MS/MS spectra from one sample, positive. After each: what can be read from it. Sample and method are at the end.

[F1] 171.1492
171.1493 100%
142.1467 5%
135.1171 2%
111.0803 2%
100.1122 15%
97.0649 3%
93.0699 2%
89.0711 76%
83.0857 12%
C9H19N2O+; most likely C9H18N2O as [M+H]+. No structure assigned. RT = 5.6 min.
Possible structures for C9H18N2O [M+H]+ (probability): 2-amino-N-cyclohexylpropanamide, CC(N)C(=O)NC1CCCCC1 8%; 2-(methylamino)-N-(1-methylcyclopentyl)acetamide, CNCC(=O)NC1(C)CCCC1 4%; 1-Cyclohexyl-3-ethylurea, CCNC(=O)NC1CCCCC1 4%; something else 84%

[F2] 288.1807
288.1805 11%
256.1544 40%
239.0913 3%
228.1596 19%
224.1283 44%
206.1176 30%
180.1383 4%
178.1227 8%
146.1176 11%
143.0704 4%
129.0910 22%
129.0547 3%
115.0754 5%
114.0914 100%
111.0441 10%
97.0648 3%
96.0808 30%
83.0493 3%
Ion formula C14H26NO5+; adduct and structure open. RT = 6.0 min

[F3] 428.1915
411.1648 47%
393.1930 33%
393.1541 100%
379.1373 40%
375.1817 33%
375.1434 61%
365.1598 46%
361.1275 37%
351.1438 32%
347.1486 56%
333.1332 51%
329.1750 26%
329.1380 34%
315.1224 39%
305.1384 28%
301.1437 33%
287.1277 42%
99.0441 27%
C20H30NO9+; most likely C20H26O9 as [M+NH4]+. No structure assigned. RT = 5.6 min

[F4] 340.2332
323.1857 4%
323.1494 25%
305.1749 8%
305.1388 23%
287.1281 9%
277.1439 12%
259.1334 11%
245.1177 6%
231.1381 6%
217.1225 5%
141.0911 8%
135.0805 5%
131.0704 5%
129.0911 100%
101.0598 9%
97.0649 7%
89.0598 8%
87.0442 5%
C15H34NO7+; most likely C15H30O7 as [M+NH4]+. No structure assigned. RT = 5.7 min

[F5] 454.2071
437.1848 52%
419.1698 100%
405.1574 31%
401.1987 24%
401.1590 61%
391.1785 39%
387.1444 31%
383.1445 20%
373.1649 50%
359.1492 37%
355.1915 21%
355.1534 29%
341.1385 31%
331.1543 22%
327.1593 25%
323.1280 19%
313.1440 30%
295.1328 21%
C22H32NO9+; most likely C22H28O9 as [M+NH4]+. No structure assigned. RT = 5.9 min

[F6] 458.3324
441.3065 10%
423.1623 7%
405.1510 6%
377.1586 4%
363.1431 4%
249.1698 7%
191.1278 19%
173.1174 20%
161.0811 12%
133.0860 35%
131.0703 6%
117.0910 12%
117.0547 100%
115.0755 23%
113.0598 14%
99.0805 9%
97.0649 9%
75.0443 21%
C21H48NO9+; most likely C21H44O9 as [M+NH4]+. No structure assigned. RT = 5.7 min

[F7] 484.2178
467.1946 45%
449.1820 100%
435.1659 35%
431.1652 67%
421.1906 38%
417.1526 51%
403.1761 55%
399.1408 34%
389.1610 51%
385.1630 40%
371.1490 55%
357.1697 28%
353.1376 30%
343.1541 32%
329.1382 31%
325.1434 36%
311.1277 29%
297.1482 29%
C23H34NO10+; most likely C23H30O10 as [M+NH4]+. No structure assigned. RT = 6.0 min

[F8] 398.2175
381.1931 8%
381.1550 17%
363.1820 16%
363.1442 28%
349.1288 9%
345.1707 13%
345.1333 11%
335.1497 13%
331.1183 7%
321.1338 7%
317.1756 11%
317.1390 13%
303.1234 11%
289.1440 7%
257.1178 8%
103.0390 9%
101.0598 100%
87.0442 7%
C20H32NO7+; most likely C20H28O7 as [M+NH4]+. No structure assigned. RT = 6.0 min

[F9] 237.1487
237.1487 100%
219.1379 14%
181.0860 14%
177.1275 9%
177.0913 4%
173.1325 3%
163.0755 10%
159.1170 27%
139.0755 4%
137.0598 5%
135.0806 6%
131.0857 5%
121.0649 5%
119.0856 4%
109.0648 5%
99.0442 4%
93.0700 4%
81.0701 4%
C14H21O3+; most likely C14H20O3 as [M+H]+. No structure assigned. RT = 6.0 min

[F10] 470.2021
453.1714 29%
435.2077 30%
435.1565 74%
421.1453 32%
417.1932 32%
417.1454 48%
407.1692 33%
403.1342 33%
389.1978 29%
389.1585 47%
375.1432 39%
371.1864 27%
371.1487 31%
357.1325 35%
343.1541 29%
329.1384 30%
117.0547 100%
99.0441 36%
C22H32NO10+; most likely C22H28O10 as [M+NH4]+. No structure assigned. RT = 6.0 min

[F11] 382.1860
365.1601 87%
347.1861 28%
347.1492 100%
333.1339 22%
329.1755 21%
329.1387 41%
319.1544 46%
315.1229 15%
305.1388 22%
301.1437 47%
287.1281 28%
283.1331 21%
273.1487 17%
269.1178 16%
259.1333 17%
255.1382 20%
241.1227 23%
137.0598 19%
C19H28NO7+; most likely C19H24O7 as [M+NH4]+. No structure assigned. RT = 6.0 min

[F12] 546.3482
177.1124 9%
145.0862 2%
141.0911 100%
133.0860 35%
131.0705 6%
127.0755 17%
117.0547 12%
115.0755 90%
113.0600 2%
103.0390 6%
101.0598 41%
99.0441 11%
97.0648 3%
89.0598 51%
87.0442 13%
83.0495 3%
C24H52NO12+; most likely C24H48O12 as [M+NH4]+. No structure assigned. RT = 5.8 min

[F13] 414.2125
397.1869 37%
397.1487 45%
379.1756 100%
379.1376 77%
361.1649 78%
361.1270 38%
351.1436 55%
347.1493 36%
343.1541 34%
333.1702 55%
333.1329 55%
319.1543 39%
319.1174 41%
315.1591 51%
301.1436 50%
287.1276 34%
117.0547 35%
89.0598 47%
C20H32NO8+; most likely C20H28O8 as [M+NH4]+. No structure assigned. RT = 5.8 min

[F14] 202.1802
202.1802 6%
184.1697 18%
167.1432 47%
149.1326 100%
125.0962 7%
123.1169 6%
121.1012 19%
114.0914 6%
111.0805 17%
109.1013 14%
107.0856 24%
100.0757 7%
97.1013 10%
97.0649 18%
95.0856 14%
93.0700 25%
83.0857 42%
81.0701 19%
Ion formula C11H24NO2+; adduct and structure open. RT = 5.8 min

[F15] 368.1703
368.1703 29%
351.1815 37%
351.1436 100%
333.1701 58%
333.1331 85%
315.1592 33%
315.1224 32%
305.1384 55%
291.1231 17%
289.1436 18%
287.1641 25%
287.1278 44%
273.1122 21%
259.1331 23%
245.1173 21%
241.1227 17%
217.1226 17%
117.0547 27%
C18H26NO7+; most likely C18H22O7 as [M+NH4]+. No structure assigned. RT = 5.6 min

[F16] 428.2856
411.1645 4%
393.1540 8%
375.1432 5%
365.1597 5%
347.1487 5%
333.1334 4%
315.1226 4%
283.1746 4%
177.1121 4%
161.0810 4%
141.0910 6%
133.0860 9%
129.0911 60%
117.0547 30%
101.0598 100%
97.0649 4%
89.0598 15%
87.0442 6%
C19H42NO9+; most likely C19H38O9 as [M+NH4]+. No structure assigned. RT = 5.8 min

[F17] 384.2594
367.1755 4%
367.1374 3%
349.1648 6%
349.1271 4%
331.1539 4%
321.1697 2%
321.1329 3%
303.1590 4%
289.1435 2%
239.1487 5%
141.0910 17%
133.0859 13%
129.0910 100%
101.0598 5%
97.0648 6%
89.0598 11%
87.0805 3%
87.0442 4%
C17H38NO8+; most likely C17H34O8 as [M+NH4]+. No structure assigned. RT = 5.9 min

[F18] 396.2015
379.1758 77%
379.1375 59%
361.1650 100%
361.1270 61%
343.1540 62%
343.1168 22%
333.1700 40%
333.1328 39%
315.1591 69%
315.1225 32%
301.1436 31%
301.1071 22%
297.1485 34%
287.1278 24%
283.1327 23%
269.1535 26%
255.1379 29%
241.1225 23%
C20H30NO7+; most likely C20H26O7 as [M+NH4]+. No structure assigned. RT = 5.7 min

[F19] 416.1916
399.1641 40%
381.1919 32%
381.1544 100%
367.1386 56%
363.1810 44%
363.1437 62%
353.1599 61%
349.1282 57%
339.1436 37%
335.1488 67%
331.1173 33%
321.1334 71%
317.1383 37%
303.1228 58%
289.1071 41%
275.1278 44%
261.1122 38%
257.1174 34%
C19H30NO9+; most likely C19H26O9 as [M+NH4]+. No structure assigned. RT = 6.0 min

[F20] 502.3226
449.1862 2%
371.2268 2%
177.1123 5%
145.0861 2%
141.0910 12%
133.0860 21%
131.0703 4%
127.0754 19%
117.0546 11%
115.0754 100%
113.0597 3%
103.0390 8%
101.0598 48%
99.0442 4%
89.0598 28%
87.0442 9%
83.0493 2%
C22H48NO11+; most likely C22H44O11 as [M+NH4]+. No structure assigned. RT = 5.6 min

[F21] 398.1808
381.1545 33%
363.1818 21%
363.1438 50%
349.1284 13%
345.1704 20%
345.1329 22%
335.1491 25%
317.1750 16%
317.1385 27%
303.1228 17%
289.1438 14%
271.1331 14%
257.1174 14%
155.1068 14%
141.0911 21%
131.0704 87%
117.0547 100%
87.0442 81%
C19H28NO8+; most likely C19H24O8 as [M+NH4]+. No structure assigned. RT = 5.7 min

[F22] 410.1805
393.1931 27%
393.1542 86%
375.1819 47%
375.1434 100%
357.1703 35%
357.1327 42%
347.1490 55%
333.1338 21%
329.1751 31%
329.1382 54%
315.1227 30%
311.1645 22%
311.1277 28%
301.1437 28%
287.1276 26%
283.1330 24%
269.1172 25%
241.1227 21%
C20H28NO8+; most likely C20H24O8 as [M+NH4]+. No structure assigned. RT = 5.7 min

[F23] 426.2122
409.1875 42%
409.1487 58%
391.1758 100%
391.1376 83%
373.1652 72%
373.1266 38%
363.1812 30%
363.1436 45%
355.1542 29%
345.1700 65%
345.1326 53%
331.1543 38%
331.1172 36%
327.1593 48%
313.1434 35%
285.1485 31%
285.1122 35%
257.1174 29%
C21H32NO8+; most likely C21H28O8 as [M+NH4]+. No structure assigned. RT = 5.6 min

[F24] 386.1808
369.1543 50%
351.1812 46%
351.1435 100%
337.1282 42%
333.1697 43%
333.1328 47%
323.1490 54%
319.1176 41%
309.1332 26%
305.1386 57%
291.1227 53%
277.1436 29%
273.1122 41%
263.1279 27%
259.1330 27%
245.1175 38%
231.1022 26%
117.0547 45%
C18H28NO8+; most likely C18H24O8 as [M+NH4]+. No structure assigned. RT = 6.0 min

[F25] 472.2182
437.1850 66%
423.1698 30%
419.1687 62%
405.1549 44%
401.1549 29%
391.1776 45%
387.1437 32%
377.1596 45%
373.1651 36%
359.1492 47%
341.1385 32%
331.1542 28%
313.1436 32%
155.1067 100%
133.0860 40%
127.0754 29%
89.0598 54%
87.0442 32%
Ion formula C22H34NO10+; adduct and structure open. RT = 5.9 min

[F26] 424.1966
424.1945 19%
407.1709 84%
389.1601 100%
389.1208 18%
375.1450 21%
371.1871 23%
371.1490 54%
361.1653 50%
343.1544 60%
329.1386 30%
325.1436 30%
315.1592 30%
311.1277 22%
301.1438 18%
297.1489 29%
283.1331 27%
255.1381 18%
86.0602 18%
C21H30NO8+; most likely C21H26O8 as [M+NH4]+. No structure assigned. RT = 5.6 min

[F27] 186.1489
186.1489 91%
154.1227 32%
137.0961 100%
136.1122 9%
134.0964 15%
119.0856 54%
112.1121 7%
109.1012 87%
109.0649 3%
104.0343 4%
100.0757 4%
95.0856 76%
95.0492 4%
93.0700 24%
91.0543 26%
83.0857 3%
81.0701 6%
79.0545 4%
Ion formula C10H20NO2+; adduct and structure open. RT = 5.7 min

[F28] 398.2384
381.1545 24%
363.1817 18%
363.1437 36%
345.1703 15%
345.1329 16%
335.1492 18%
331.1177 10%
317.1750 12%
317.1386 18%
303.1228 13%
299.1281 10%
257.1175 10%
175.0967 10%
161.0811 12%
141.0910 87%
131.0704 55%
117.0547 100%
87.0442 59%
C17H36NO9+; most likely C17H32O9 as [M+NH4]+. No structure assigned. RT = 5.8 min

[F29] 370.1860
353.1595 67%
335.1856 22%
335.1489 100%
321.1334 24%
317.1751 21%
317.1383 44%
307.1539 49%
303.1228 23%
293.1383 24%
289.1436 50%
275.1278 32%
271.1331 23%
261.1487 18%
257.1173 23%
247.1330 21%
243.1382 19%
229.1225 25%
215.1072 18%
C18H28NO7+; most likely C18H24O7 as [M+NH4]+. No structure assigned. RT = 6.0 min

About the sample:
Source given for the study: Ocean Environmental Samples
Acquired on: Q Exactive
Method: Q Exactive
Title: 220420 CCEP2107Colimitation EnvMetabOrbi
